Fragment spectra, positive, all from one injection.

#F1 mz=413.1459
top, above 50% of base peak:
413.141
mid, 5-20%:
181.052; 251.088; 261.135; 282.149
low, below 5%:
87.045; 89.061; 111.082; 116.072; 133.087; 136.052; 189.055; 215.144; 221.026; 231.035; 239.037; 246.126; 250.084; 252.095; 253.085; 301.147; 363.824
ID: No confident match or formula. RT 0.8 min.

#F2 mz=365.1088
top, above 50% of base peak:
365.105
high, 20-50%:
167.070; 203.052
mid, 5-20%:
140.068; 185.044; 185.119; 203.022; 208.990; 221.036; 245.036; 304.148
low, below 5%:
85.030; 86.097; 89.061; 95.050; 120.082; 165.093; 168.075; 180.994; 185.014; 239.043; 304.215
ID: Not annotated. RT 0.9 min.

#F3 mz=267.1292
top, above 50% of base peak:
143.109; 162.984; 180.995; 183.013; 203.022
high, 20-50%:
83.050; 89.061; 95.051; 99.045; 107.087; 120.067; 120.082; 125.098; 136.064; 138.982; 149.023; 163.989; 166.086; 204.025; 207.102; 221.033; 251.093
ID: No annotation. RT 0.9 min.

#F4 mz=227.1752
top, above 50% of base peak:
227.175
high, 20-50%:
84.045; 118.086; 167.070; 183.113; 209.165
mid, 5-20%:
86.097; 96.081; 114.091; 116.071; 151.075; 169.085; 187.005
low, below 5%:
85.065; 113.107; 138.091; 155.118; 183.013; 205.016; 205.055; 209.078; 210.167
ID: Ion formula C12H23N2O2+; adduct and structure open. Estimated probability 0.93. RT 0.9 min.
Assigned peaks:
  m/z 227.175 precursor
  m/z 209.165 C12H21N2O+ loss of H2O
  m/z 183.113 C9H15N2O2+ loss of C3H8
  m/z 155.118 C8H15N2O+ loss of C4H8O
  m/z 138.091 C8H12NO+ loss of C4H11NO
  m/z 118.086 C5H12NO2+ loss of C7H11N
  m/z 116.071 C5H10NO2+ loss of C7H13N
  m/z 114.091 C6H12NO+ loss of C6H11NO
  m/z 113.107 C6H13N2+ loss of C6H10O2
  m/z 96.081 C6H10N+ loss of C6H13NO2
  m/z 86.097 C5H12N+ loss of C7H11NO2
  m/z 85.065 C5H9O+ loss of C7H14N2O
  m/z 84.045 C4H6NO+ loss of C8H17NO

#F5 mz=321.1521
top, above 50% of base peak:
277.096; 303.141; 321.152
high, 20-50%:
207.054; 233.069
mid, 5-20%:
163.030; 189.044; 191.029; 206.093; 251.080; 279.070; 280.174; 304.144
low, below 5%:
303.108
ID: No confident match or formula. RT 0.9 min.

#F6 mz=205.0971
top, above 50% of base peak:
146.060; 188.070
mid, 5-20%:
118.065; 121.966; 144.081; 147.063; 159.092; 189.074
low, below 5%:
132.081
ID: Tryptophan, C11H12N2O2, [M+H]+, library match (level 2). SMILES c1cccc2c(CC(N)C(=O)O)c[nH]c12 Could also be O=C(O)CNCc1c[nH]c2ccccc12. Compound class: Indoles and derivatives. RT 0.9 min.
Assigned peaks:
  m/z 188.070 C11H10NO2+ loss of NH3
  m/z 159.092 C10H11N2+ loss of CH2O2
  m/z 146.060 C9H8NO+ loss of C2H5NO
  m/z 144.081 C10H10N+ loss of CH3NO2
  m/z 132.081 C9H10N+ loss of C2H3NO2
  m/z 118.065 C8H8N+ loss of C3H5NO2

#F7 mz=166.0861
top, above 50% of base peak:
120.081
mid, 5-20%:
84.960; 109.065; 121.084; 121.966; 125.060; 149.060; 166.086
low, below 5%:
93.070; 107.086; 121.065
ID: Level 3: C9H11NO2 | [M+H]+ | Phenylalanine or isomer | NC(Cc1ccccc1)C(=O)O. (Organic acids and derivatives > Carboxylic acids and derivatives). RT 0.8 min.
Assigned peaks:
  m/z 166.086 precursor
  m/z 149.060 C9H9O2+ loss of NH3
  m/z 120.081 C8H10N+ loss of CH2O2
  m/z 93.070 C7H9+ loss of C2H3NO2

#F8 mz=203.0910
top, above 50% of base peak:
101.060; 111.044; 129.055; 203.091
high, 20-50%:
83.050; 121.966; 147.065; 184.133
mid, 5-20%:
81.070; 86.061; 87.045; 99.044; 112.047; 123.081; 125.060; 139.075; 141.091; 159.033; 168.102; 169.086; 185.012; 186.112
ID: Ion formula C9H15O5+; adduct and structure open. Estimated probability 0.98. RT 0.9 min.
Assigned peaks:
  m/z 203.091 precursor
  m/z 147.065 C6H11O4+ loss of C3H4O
  m/z 141.091 C8H13O2+ loss of CH2O3
  m/z 139.075 C8H11O2+ loss of CH2O2 + H2O
  m/z 129.055 C6H9O3+ loss of C3H6O2
  m/z 125.060 C7H9O2+ loss of C2H6O3
  m/z 123.081 C8H11O+ loss of CH4O4
  m/z 111.044 C6H7O2+ loss of C3H8O3
  m/z 101.060 C5H9O2+ loss of C4H6O3
  m/z 99.044 C5H7O2+ loss of C4H8O3
  m/z 87.045 C4H7O2+ loss of C5H8O3
  m/z 83.050 C5H7O+ loss of C4H8O4
  m/z 81.070 C6H9+ loss of C3H6O5

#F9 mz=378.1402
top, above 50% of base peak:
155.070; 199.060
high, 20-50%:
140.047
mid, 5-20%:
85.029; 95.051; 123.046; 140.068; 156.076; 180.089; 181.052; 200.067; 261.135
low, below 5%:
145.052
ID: [M+NH4]+ of C15H20O10: Glucosyringic acid, COc1cc(C(=O)O)cc(OC)c1OC1OC(CO)C(O)C(O)C1O, or an isomer much like it. Likely class: Tannins. Estimated probability 0.93. RT 1.0 min.
Assigned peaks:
  m/z 199.060 C9H11O5+ loss of C6H13NO5
  m/z 155.070 C8H11O3+
  m/z 140.047 C7H8O3+•
  m/z 85.029 C4H5O2+
Possible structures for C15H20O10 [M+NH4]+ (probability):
  Glucosyringic acid, COc1cc(C(=O)O)cc(OC)c1OC1OC(CO)C(O)C(O)C1O (0.40)
  Benzoic acid + 1O, 2MeO, O-Hex, COc1cc(C(=O)OC2OC(CO)C(O)C(O)C2O)cc(OC)c1O (0.12)
  none of these (0.48)

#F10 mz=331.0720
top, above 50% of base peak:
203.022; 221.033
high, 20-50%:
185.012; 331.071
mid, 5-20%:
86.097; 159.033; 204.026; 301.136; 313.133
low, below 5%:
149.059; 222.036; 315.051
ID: No annotation. RT 1.0 min.

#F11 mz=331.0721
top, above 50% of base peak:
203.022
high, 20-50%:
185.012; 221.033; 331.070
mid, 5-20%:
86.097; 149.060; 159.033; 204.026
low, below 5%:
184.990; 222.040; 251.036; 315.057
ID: Unknown. RT 0.8 min.

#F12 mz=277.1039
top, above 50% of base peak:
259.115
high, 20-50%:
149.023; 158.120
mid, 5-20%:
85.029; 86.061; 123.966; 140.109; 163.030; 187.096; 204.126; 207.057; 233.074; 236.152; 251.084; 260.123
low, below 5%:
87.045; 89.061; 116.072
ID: Not annotated. RT 1.0 min.

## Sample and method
Source given for the study: environmental samples
Mass spectrometer: Q Exactive
Material: surface swab
Setting: roommates apartment
Extract: 50% ethanol swab
Data set: MS Human Habitat Group 4
Repository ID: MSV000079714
